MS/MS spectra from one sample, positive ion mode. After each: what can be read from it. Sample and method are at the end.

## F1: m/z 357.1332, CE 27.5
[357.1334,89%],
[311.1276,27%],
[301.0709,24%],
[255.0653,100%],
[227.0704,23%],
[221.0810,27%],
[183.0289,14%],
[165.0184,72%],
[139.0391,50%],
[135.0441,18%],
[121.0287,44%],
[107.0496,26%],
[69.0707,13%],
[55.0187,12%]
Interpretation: The ion is C20H21O6+.
Assigned peaks: m/z 357.1334 C20H21O6+ (precursor); m/z 311.1276 C19H19O4+ loss of CH2O2; m/z 301.0709 C16H13O6+ loss of C4H8; m/z 255.0653 C15H11O4+; m/z 227.0704 C14H11O3+; m/z 221.0810 C12H13O4+; m/z 183.0289 C8H7O5+; m/z 165.0184 C8H5O4+; m/z 139.0391 C7H7O3+; m/z 135.0441 C8H7O2+; m/z 121.0287 C7H5O2+; m/z 107.0496 C7H7O+; m/z 69.0707 C5H9+; m/z 55.0187 C3H3O+

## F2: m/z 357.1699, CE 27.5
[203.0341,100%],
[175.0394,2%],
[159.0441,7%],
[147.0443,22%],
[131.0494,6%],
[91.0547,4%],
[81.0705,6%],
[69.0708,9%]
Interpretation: The ion is C21H25O5+. Class: Coumarins and derivatives.
Assigned peaks: m/z 203.0341 C11H7O4+; m/z 159.0441 C10H7O2+; m/z 147.0443 C9H7O2+; m/z 131.0494 C9H7O+; m/z 81.0705 C6H9+; m/z 69.0708 C5H9+

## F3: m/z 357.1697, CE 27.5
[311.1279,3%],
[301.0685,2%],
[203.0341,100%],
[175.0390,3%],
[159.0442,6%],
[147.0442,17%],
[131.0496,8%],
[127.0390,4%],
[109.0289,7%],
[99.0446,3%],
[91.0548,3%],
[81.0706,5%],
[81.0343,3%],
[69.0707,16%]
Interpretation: Likely formula C21H24O5 ([M+H]+, ion C21H25O5+).
Assigned peaks: m/z 203.0341 C11H7O4+; m/z 159.0442 C10H7O2+; m/z 147.0442 C9H7O2+; m/z 131.0496 C9H7O+; m/z 109.0289 C6H5O2+; m/z 81.0706 C6H9+; m/z 69.0707 C5H9+

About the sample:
Species named by the depositors: Ficus carica
Acquired on: Q Exactive
Data set: Reference metabolome of Ficus carica, several tissues, redundant spectra removed
